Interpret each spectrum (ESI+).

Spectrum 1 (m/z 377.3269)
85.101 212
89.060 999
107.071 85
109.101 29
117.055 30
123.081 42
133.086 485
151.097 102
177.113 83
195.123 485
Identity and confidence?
Ion C21H45O5+, likely [M+H]+ of C21H44O5; structure open. Class: Organooxygen compounds. Retention 661 s.
Structure candidates for C21H44O5 [M+H]+, most likely first: 2-[2-[2-(2-tridecoxyethoxy)ethoxy]ethoxy]ethanol, CCCCCCCCCCCCCOCCOCCOCCOCCO, p=0.43; 2-[2-[2-[2-(11-methyldodecoxy)ethoxy]ethoxy]ethoxy]ethanol, CC(C)CCCCCCCCCCOCCOCCOCCOCCO, p=0.05; not listed, p=0.52
Annotated peaks: m/z 195.123 C8H19O5+; m/z 151.097 C6H15O4+; m/z 123.081 C8H11O+; m/z 107.071 C4H11O3+; m/z 85.101 C6H13+

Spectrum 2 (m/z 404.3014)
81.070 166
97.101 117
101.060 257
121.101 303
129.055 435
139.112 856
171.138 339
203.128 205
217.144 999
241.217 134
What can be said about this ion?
Ion C21H42NO6+, likely [M+NH4]+ of C21H38O6; structure open. Class: Fatty Acyls. Retention 661 s.
Annotated peaks: m/z 241.217 C15H29O2+; m/z 217.144 C11H21O4+; m/z 203.128 C10H19O4+; m/z 171.138 C10H19O2+; m/z 139.112 C9H15O+; m/z 129.055 C6H9O3+; m/z 121.101 C9H13+; m/z 101.060 C5H9O2+; m/z 97.101 C7H13+; m/z 81.070 C6H9+

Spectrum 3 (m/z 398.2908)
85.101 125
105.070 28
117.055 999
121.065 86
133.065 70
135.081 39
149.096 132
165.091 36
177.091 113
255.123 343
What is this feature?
Ion C22H40NO5+, likely [M+NH4]+ of C22H36O5; structure open. Class: Phenol ethers. Retention 662 s.
Annotated peaks: m/z 255.123 C13H19O5+; m/z 177.091 C11H13O2+; m/z 149.096 C10H13O+; m/z 133.065 C9H9O+; m/z 121.065 C8H9O+; m/z 117.055 C5H9O3+; m/z 85.101 C6H13+

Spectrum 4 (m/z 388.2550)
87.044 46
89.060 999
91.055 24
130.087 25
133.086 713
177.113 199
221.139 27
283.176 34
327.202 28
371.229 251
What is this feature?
Octaethylene glycol, OCCOCCOCCOCCOCCOCCOCCOCCO or a close isomer (C16H34O9, [M+NH4]+). Class: Organooxygen compounds. Retention 663 s.
Structure candidates for C16H34O9 [M+NH4]+, most likely first: Octaethylene glycol, OCCOCCOCCOCCOCCOCCOCCOCCO, p=0.45; not listed, p=0.55
Annotated peaks: m/z 371.229 C16H35O9+; m/z 177.113 C8H17O4+; m/z 89.060 C4H9O2+; m/z 87.044 C4H7O2+

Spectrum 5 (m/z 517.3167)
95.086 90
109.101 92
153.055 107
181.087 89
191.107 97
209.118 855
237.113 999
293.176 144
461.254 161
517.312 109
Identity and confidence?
Composition C30H45O7+; not identified further. Retention 665 s.
Annotated peaks: m/z 517.312 C30H45O7+ precursor; m/z 461.254 C26H37O7+; m/z 293.176 C17H25O4+; m/z 237.113 C13H17O4+; m/z 209.118 C12H17O3+; m/z 191.107 C12H15O2+; m/z 181.087 C10H13O3+; m/z 153.055 C8H9O3+; m/z 109.101 C8H13+; m/z 95.086 C7H11+

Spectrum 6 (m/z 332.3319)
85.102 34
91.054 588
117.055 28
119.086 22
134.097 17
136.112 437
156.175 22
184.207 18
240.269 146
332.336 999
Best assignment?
Unknown. Retention 666 s.

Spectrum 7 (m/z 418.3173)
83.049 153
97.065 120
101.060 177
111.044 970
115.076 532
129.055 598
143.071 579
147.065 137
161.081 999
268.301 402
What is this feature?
Composition C22H44NO6+; not identified further. Class: Fatty Acyls. Retention 666 s.
Annotated peaks: m/z 268.301 C18H38N+; m/z 161.081 C7H13O4+; m/z 147.065 C6H11O4+; m/z 143.071 C7H11O3+; m/z 129.055 C6H9O3+; m/z 115.076 C6H11O2+; m/z 111.044 C6H7O2+; m/z 101.060 C5H9O2+; m/z 97.065 C6H9O+; m/z 83.049 C5H7O+

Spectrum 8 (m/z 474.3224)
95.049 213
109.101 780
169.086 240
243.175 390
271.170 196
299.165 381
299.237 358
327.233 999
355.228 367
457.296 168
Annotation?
Ion formula probably C28H44NO5+. Retention 666 s.
Annotated peaks: m/z 457.296 C28H41O5+; m/z 355.228 C23H31O3+; m/z 327.233 C22H31O2+; m/z 299.237 C21H31O+; m/z 299.165 C19H23O3+; m/z 271.170 C18H23O2+; m/z 243.175 C17H23O+; m/z 169.086 C9H13O3+; m/z 109.101 C8H13+; m/z 95.049 C6H7O+

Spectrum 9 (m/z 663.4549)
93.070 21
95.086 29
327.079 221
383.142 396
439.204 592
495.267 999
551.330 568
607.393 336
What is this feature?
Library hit: Tris(2,4-di-tert-butylphenyl)phosphate; C42H63O4P; [M+H]+; CC(C)(C)c1ccc(OP(=O)(Oc2ccc(C(C)(C)C)cc2C(C)(C)C)Oc2ccc(C(C)(C)C)cc2C(C)(C)C)c(C(C)(C)C)c1. Class: Organic phosphoric acids and derivatives. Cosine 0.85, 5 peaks. Retention 668 s.
Annotated peaks: m/z 607.393 C38H56O4P+; m/z 551.330 C34H48O4P+; m/z 495.267 C30H40O4P+; m/z 439.204 C26H32O4P+; m/z 383.142 C22H24O4P+

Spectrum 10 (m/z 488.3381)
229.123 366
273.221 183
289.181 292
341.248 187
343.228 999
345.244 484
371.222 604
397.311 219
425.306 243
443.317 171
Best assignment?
Composition C29H46NO5+; not identified further. Retention 668 s.
Annotated peaks: m/z 443.317 C28H43O4+; m/z 425.306 C28H41O3+; m/z 397.311 C27H41O2+; m/z 371.222 C23H31O4+; m/z 345.244 C22H33O3+; m/z 343.228 C22H31O3+; m/z 341.248 C23H33O2+; m/z 289.181 C18H25O3+; m/z 273.221 C19H29O+; m/z 229.123 C15H17O2+

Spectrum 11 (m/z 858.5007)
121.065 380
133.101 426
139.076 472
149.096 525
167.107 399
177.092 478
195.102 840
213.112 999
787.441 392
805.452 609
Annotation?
Composition C47H72NO13+; not identified further. Retention 670 s.
Annotated peaks: m/z 805.452 C47H65O11+; m/z 787.441 C47H63O10+; m/z 213.112 C11H17O4+; m/z 195.102 C11H15O3+; m/z 177.092 C11H13O2+; m/z 167.107 C10H15O2+; m/z 149.096 C10H13O+; m/z 139.076 C8H11O2+; m/z 121.065 C8H9O+

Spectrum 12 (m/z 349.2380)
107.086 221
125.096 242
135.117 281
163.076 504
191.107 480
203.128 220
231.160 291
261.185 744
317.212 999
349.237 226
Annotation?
Ion C21H33O4+, likely [M+H]+ of C21H32O4; structure open. Retention 671 s.
Annotated peaks: m/z 349.237 C21H33O4+ precursor; m/z 317.212 C20H29O3+; m/z 261.185 C17H25O2+; m/z 231.160 C12H23O4+; m/z 203.128 C10H19O4+; m/z 191.107 C12H15O2+; m/z 163.076 C10H11O2+; m/z 135.117 C10H15+; m/z 125.096 C8H13O+; m/z 107.086 C8H11+

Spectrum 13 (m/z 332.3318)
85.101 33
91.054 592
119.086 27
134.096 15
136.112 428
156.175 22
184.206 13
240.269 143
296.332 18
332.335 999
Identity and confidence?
No annotation. Retention 672 s.

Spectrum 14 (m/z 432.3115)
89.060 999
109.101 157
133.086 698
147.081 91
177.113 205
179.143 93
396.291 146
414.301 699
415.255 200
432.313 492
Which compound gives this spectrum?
Composition C26H42NO4+; not identified further. Retention 672 s.
Annotated peaks: m/z 432.313 C26H42NO4+ precursor; m/z 414.301 C26H40NO3+; m/z 396.291 C26H38NO2+; m/z 179.143 C12H19O+; m/z 147.081 C10H11O+; m/z 109.101 C8H13+

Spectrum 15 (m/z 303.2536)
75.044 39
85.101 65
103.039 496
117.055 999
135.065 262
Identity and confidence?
Ion C17H35O4+, likely [M+H]+ of C17H34O4; structure open. Retention 674 s.
Annotated peaks: m/z 135.065 C5H11O4+; m/z 117.055 C5H9O3+; m/z 103.039 C4H7O3+; m/z 85.101 C6H13+

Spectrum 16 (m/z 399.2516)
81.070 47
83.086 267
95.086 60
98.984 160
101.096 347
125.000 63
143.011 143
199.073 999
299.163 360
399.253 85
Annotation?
C18H39O7P, [M+H]+: Tri(butoxyethyl)phosphate or an isomer (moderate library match). CCCCOCCOP(=O)(OCCOCCCC)OCCOCCCC. (Organic phosphoric acids and derivatives). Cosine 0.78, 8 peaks. Retention 674 s.
Annotated peaks: m/z 399.253 C18H40O7P+ precursor; m/z 299.163 C12H28O6P+; m/z 199.073 C6H16O5P+; m/z 143.011 C2H8O5P+; m/z 125.000 C2H6O4P+; m/z 101.096 C6H13O+; m/z 98.984 H4O4P+; m/z 83.086 C6H11+

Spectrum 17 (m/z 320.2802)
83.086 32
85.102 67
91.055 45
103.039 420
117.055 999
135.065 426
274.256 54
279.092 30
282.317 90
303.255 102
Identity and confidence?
Ion C17H38NO4+, likely [M+NH4]+ of C17H34O4; structure open. Retention 675 s.
Structure candidates for C17H34O4 [M+NH4]+, most likely first: methyl 2-(2-dodecoxyethoxy)acetate, CCCCCCCCCCCCOCCOCC(=O)OC, p=0.42; not listed, p=0.58
Annotated peaks: m/z 135.065 C5H11O4+; m/z 117.055 C5H9O3+; m/z 103.039 C4H7O3+; m/z 91.055 C7H7+; m/z 85.102 C6H13+

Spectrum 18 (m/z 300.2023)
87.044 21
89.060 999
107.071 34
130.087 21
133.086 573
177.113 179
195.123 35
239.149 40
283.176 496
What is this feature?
Hexaethylene glycol, OCCOCCOCCOCCOCCOCCO or a close isomer (C12H26O7, [M+NH4]+). Class: Organooxygen compounds. Retention 676 s.
Structure candidates for C12H26O7 [M+NH4]+, most likely first: Hexaethylene glycol, OCCOCCOCCOCCOCCOCCO, p=0.47; not listed, p=0.53
Annotated peaks: m/z 283.176 C12H27O7+; m/z 89.060 C4H9O2+

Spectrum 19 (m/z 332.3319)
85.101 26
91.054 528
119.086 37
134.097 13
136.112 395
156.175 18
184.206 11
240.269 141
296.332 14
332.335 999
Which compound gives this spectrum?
Unknown. Retention 678 s.

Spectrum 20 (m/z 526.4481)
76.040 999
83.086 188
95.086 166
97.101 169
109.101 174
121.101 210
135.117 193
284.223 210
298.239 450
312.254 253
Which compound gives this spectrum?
Composition C31H60NO5+; not identified further. Retention 678 s.
Annotated peaks: m/z 312.254 C18H34NO3+; m/z 298.239 C17H32NO3+; m/z 284.223 C16H30NO3+; m/z 135.117 C10H15+; m/z 121.101 C9H13+; m/z 109.101 C8H13+; m/z 97.101 C7H13+; m/z 95.086 C7H11+; m/z 83.086 C6H11+; m/z 76.040 C2H6NO2+

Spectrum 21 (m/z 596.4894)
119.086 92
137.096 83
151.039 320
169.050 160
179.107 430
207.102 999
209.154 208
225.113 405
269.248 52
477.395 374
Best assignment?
Ion C35H66NO6+, likely [M+NH4]+ of C35H62O6; structure open. Retention 683 s.
Annotated peaks: m/z 477.395 C30H53O4+; m/z 269.248 C17H33O2+; m/z 225.113 C12H17O4+; m/z 209.154 C13H21O2+; m/z 207.102 C12H15O3+; m/z 179.107 C11H15O2+; m/z 169.050 C8H9O4+; m/z 151.039 C8H7O3+; m/z 137.096 C9H13O+; m/z 119.086 C9H11+

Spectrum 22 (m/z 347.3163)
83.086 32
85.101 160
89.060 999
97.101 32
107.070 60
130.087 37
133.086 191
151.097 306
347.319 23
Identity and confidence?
Composition C20H43O4+; not identified further. Class: Organooxygen compounds. Retention 683 s.
Annotated peaks: m/z 347.319 C20H43O4+ precursor; m/z 151.097 C6H15O4+; m/z 107.070 C4H11O3+; m/z 85.101 C6H13+

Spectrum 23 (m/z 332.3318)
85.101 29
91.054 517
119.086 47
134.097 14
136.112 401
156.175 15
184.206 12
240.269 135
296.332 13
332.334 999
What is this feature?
No confident match or formula. Retention 684 s.

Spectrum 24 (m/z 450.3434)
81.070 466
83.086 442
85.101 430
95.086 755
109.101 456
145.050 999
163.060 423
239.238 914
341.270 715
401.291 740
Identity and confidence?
Ion C23H48NO7+, likely [M+NH4]+ of C23H44O7; structure open. Retention 684 s.
Annotated peaks: m/z 401.291 C22H41O6+; m/z 341.270 C20H37O4+; m/z 239.238 C16H31O+; m/z 163.060 C6H11O5+; m/z 145.050 C6H9O4+; m/z 109.101 C8H13+; m/z 95.086 C7H11+; m/z 85.101 C6H13+; m/z 83.086 C6H11+; m/z 81.070 C6H9+

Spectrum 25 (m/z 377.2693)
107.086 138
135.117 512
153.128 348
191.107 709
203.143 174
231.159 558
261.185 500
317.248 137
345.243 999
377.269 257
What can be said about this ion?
Composition C23H37O4+; not identified further. Retention 689 s.
Annotated peaks: m/z 377.269 C23H37O4+ precursor; m/z 345.243 C22H33O3+; m/z 317.248 C21H33O2+; m/z 261.185 C17H25O2+; m/z 231.159 C12H23O4+; m/z 203.143 C14H19O+; m/z 191.107 C12H15O2+; m/z 153.128 C10H17O+; m/z 135.117 C10H15+; m/z 107.086 C8H11+

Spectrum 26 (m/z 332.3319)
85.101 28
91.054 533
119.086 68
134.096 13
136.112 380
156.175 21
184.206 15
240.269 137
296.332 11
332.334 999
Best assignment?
No annotation. Retention 690 s.

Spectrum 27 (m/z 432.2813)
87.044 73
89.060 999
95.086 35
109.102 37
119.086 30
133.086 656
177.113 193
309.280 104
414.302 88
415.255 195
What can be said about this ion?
Nonaethylene glycol, OCCOCCOCCOCCOCCOCCOCCOCCOCCO or a close isomer (C18H38O10, [M+NH4]+). Class: Organooxygen compounds. Retention 690 s.
Structure candidates for C18H38O10 [M+NH4]+, most likely first: Nonaethylene glycol, OCCOCCOCCOCCOCCOCCOCCOCCOCCO, p=0.43; not listed, p=0.57
Annotated peaks: m/z 415.255 C18H39O10+; m/z 177.113 C8H17O4+; m/z 89.060 C4H9O2+; m/z 87.044 C4H7O2+

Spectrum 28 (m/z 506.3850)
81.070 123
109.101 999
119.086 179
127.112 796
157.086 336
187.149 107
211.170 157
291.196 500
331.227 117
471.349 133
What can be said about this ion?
Composition C30H52NO5+; not identified further. Retention 693 s.
Annotated peaks: m/z 471.349 C30H47O4+; m/z 331.227 C21H31O3+; m/z 291.196 C18H27O3+; m/z 211.170 C13H23O2+; m/z 187.149 C14H19+; m/z 157.086 C8H13O3+; m/z 127.112 C8H15O+; m/z 119.086 C9H11+; m/z 109.101 C8H13+; m/z 81.070 C6H9+

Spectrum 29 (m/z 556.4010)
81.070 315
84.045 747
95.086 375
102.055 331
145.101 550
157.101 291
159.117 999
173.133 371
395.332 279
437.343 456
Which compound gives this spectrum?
Composition C34H54NO5+; not identified further. Retention 694 s.
Annotated peaks: m/z 437.343 C30H45O2+; m/z 395.332 C28H43O+; m/z 173.133 C13H17+; m/z 159.117 C12H15+; m/z 157.101 C12H13+; m/z 145.101 C11H13+; m/z 102.055 C4H8NO2+; m/z 95.086 C7H11+; m/z 84.045 C4H6NO+; m/z 81.070 C6H9+

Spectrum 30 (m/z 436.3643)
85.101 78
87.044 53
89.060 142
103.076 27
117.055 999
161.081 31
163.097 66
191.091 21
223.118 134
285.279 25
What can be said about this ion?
Ion C23H50NO6+, likely [M+NH4]+ of C23H46O6; structure open. Retention 694 s.
Structure candidates for C23H46O6 [M+NH4]+, most likely first: CCCCCCCCCCCCCCOCCOCCOCCOCC(=O)OC (in silico), p=0.20; not listed, p=0.80
Annotated peaks: m/z 223.118 C9H19O6+; m/z 163.097 C7H15O4+; m/z 117.055 C5H9O3+; m/z 87.044 C4H7O2+; m/z 85.101 C6H13+

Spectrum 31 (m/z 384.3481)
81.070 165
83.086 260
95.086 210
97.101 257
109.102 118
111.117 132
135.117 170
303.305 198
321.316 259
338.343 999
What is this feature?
Ion C23H46NO3+, likely [M+H]+ of C23H45NO3; structure open. Retention 694 s.
Structure candidates for C23H45NO3 [M+H]+, most likely first: 23-amino-23-oxotricosanoic acid, NC(=O)CCCCCCCCCCCCCCCCCCCCCC(=O)O, p=0.14; not listed, p=0.86
Annotated peaks: m/z 338.343 C22H44NO+; m/z 321.316 C22H41O+; m/z 303.305 C22H39+; m/z 135.117 C10H15+; m/z 111.117 C8H15+; m/z 109.102 C8H13+; m/z 97.101 C7H13+; m/z 95.086 C7H11+; m/z 83.086 C6H11+; m/z 81.070 C6H9+

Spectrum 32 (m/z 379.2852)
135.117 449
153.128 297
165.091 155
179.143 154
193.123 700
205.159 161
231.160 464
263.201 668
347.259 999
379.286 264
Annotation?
Composition C23H39O4+; not identified further. Retention 695 s.
Annotated peaks: m/z 379.286 C23H39O4+ precursor; m/z 347.259 C22H35O3+; m/z 263.201 C17H27O2+; m/z 231.160 C12H23O4+; m/z 205.159 C14H21O+; m/z 193.123 C12H17O2+; m/z 179.143 C12H19O+; m/z 165.091 C10H13O2+; m/z 153.128 C10H17O+; m/z 135.117 C10H15+

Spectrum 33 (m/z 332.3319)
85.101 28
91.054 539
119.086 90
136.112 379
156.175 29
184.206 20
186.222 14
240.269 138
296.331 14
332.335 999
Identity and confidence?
Unassigned. Retention 696 s.

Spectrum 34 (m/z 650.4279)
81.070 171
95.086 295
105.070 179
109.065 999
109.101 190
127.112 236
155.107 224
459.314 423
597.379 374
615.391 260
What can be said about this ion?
Ion C36H60NO9+, likely [M+NH4]+ of C36H56O9; structure open. Retention 696 s.
Annotated peaks: m/z 615.391 C36H55O8+; m/z 597.379 C36H53O7+; m/z 155.107 C9H15O2+; m/z 127.112 C8H15O+; m/z 109.101 C8H13+; m/z 109.065 C7H9O+; m/z 105.070 C8H9+; m/z 95.086 C7H11+; m/z 81.070 C6H9+

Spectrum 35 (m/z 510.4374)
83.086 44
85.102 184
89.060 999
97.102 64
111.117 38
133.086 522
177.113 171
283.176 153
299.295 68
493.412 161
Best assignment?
Ion C27H60NO7+, likely [M+NH4]+ of C27H56O7; structure open. Class: Organooxygen compounds. Retention 696 s.
Structure candidates for C27H56O7 [M+NH4]+, most likely first: CCCCCCCCCCCCCCCOCCOCCOCCOCCOCCOCCO, p=0.50; not listed, p=0.50
Annotated peaks: m/z 493.412 C27H57O7+; m/z 283.176 C12H27O7+; m/z 97.102 C7H13+; m/z 85.102 C6H13+; m/z 83.086 C6H11+

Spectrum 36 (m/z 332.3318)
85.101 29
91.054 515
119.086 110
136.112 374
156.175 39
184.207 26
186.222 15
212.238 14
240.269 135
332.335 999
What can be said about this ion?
No confident match or formula. Retention 702 s.

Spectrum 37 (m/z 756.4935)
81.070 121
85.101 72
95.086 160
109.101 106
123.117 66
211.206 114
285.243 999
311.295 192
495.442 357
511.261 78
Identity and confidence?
Lipid: SQDG 14:0_14:0 (C37H70O12S, [M+NH4]+). Branching and the place of the chain on the backbone are not determined. Retention 705 s.
Annotated peaks: m/z 495.442 C31H59O4+; m/z 311.295 C20H39O2+; m/z 285.243 C17H33O3+; m/z 211.206 C14H27O+; m/z 123.117 C9H15+; m/z 109.101 C8H13+; m/z 95.086 C7H11+; m/z 85.101 C6H13+; m/z 81.070 C6H9+

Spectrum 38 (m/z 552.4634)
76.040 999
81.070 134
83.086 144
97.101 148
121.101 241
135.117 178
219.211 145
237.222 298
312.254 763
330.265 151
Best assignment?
Composition C33H62NO5+; not identified further. Class: Carboxylic acids and derivatives. Retention 707 s.
Annotated peaks: m/z 330.265 C18H36NO4+; m/z 312.254 C18H34NO3+; m/z 237.222 C16H29O+; m/z 219.211 C16H27+; m/z 135.117 C10H15+; m/z 121.101 C9H13+; m/z 97.101 C7H13+; m/z 83.086 C6H11+; m/z 81.070 C6H9+; m/z 76.040 C2H6NO2+

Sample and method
Source given for the study: environmental samples
Mass spectrometer: Q Exactive
Study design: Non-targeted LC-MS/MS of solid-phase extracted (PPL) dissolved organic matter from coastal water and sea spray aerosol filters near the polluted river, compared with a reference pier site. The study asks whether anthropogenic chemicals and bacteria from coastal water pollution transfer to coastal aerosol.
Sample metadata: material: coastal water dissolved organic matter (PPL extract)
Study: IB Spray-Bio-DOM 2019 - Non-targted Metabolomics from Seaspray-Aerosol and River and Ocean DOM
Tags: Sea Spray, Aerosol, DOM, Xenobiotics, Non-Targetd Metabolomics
